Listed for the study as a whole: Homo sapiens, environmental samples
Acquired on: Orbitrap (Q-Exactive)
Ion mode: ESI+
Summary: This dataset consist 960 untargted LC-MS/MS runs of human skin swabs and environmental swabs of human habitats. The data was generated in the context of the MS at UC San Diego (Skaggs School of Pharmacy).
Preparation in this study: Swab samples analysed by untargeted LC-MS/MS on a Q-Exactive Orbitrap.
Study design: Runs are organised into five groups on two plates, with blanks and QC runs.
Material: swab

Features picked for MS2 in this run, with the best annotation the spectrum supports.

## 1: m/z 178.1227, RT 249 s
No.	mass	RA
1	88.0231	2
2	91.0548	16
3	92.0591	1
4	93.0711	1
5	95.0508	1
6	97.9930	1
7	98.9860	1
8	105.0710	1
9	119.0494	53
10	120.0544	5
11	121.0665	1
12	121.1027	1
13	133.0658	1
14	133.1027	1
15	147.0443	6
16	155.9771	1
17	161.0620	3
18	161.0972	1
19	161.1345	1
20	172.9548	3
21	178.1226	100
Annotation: The ion is C11H16NO+. Confidence 1.00.
Assigned peaks: 91.0548 C7H7+ | 119.0494 C8H7O+ | 178.1226 C11H16NO+ precursor

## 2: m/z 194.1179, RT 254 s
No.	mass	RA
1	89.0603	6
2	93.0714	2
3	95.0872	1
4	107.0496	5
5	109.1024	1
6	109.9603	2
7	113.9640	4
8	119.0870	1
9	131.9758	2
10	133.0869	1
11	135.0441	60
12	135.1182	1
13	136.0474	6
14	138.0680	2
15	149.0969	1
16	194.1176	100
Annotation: The ion is C11H16NO2+. Confidence 0.99.
Assigned peaks: 107.0496 C7H7O+ | 135.0441 C8H7O2+ | 194.1176 C11H16NO2+ precursor

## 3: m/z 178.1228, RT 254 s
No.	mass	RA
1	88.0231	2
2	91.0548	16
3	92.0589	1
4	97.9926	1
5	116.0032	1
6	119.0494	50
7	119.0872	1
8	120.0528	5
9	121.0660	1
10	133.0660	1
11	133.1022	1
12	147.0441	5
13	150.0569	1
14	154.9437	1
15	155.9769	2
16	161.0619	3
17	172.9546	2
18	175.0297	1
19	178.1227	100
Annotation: The ion is C11H16NO+. Confidence 1.00.
Assigned peaks: 91.0548 C7H7+ | 119.0494 C8H7O+ | 178.1227 C11H16NO+ precursor

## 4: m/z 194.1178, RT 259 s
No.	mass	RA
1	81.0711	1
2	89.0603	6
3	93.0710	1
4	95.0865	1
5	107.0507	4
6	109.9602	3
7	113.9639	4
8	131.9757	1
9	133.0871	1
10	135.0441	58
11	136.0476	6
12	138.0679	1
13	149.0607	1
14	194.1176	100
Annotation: The ion is C11H16NO2+. Confidence 0.99.
Assigned peaks: 135.0441 C8H7O2+ | 194.1176 C11H16NO2+ precursor

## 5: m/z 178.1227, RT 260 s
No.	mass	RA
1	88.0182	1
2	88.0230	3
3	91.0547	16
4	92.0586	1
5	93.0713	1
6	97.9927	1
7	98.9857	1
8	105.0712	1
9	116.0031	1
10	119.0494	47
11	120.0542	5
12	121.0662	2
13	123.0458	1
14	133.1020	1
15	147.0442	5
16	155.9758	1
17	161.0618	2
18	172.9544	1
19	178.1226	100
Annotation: The ion is C11H16NO+. Confidence 1.00.
Assigned peaks: 91.0547 C7H7+ | 119.0494 C8H7O+ | 178.1226 C11H16NO+ precursor

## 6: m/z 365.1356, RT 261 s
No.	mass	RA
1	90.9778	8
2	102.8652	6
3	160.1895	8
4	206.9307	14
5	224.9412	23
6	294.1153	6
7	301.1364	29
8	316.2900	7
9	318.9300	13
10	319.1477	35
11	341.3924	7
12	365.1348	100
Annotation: Unknown.

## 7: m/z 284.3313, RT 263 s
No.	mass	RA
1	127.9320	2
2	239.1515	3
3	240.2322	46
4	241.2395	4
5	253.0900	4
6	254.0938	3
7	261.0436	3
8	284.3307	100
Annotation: No confident match or formula.

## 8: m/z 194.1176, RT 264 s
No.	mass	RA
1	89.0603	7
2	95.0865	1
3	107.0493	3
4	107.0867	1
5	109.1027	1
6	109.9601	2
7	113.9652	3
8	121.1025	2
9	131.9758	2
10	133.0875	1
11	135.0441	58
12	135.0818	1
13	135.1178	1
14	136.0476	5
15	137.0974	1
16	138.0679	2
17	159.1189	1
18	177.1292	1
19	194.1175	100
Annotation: The ion is C11H16NO2+. Confidence 0.99.
Assigned peaks: 107.0493 C7H7O+ | 135.0441 C8H7O2+ | 194.1175 C11H16NO2+ precursor

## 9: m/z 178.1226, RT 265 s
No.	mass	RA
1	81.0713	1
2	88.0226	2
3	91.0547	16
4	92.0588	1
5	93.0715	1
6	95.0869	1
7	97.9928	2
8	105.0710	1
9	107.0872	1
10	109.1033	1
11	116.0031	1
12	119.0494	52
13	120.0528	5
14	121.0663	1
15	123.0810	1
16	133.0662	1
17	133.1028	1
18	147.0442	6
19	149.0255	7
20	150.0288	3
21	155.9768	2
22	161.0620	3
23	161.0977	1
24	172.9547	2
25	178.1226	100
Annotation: The ion is C11H16NO+. Confidence 1.00.
Assigned peaks: 91.0547 C7H7+ | 119.0494 C8H7O+ | 178.1226 C11H16NO+ precursor

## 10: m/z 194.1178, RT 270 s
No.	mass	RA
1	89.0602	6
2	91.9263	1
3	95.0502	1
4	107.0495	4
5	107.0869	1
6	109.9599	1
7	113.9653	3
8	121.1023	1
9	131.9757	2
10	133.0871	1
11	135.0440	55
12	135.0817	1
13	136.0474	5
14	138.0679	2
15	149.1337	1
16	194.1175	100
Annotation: The ion is C11H16NO2+. Confidence 0.99.
Assigned peaks: 107.0495 C7H7O+ | 135.0440 C8H7O2+ | 194.1175 C11H16NO2+ precursor

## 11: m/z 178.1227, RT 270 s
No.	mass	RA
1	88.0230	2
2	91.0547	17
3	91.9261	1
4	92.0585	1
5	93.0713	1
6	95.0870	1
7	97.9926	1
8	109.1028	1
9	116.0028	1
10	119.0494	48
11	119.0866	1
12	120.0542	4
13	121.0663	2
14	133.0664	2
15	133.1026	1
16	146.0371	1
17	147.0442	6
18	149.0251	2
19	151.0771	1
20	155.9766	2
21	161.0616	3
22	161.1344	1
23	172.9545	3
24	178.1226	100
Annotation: The ion is C11H16NO+. Confidence 1.00.
Assigned peaks: 91.0547 C7H7+ | 119.0494 C8H7O+ | 178.1226 C11H16NO+ precursor

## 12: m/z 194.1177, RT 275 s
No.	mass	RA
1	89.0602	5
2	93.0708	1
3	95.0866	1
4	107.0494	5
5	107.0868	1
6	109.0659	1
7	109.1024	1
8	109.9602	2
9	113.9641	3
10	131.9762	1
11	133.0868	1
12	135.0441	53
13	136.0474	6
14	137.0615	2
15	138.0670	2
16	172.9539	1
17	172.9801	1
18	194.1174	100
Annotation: The ion is C11H16NO2+. Confidence 0.99.
Assigned peaks: 107.0494 C7H7O+ | 135.0441 C8H7O2+ | 194.1174 C11H16NO2+ precursor

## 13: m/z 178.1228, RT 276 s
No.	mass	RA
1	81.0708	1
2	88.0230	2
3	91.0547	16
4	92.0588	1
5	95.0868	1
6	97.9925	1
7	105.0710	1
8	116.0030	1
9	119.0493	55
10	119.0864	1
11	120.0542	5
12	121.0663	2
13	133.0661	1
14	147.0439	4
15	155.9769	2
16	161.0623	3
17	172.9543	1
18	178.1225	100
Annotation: The ion is C11H16NO+. Confidence 1.00.
Assigned peaks: 91.0547 C7H7+ | 119.0493 C8H7O+ | 178.1225 C11H16NO+ precursor

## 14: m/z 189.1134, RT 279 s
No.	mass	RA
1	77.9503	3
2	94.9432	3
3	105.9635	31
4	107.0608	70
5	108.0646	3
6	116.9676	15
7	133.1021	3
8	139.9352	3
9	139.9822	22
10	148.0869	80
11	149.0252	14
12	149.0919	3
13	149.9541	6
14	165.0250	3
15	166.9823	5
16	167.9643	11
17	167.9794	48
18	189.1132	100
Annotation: The ion is C10H13N4+. Possibly formed in the source. Confidence 0.95.
Assigned peaks: 107.0608 C6H7N2+ | 148.0869 C8H10N3+ | 189.1132 C10H13N4+ precursor

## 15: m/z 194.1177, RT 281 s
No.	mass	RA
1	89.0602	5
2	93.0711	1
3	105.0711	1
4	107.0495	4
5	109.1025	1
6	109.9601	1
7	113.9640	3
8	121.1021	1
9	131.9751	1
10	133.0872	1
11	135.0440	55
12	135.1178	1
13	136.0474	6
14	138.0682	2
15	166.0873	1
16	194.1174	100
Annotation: The ion is C11H16NO2+. Confidence 0.99.
Assigned peaks: 107.0495 C7H7O+ | 135.0440 C8H7O2+ | 194.1174 C11H16NO2+ precursor

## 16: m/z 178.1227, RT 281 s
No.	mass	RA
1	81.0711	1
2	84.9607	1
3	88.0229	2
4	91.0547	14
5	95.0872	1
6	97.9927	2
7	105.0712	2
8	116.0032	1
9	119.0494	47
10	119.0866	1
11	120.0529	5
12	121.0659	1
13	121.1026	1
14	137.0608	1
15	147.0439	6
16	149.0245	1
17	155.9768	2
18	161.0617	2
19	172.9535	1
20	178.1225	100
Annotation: The ion is C11H16NO+. Confidence 1.00.
Assigned peaks: 91.0547 C7H7+ | 119.0494 C8H7O+ | 178.1225 C11H16NO+ precursor

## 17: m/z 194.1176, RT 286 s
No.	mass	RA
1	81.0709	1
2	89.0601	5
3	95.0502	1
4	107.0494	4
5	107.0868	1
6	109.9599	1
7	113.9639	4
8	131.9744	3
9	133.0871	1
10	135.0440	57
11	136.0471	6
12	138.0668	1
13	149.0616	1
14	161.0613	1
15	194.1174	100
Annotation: The ion is C11H16NO2+. Confidence 0.99.
Assigned peaks: 107.0494 C7H7O+ | 135.0440 C8H7O2+ | 194.1174 C11H16NO2+ precursor

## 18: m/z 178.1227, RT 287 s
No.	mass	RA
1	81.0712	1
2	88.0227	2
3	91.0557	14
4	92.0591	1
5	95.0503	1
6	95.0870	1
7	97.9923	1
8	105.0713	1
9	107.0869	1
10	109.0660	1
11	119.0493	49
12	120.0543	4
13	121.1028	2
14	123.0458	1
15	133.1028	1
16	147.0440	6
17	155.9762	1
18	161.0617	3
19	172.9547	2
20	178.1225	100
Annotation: The ion is C11H16NO+. Confidence 1.00.
Assigned peaks: 119.0493 C8H7O+ | 178.1225 C11H16NO+ precursor
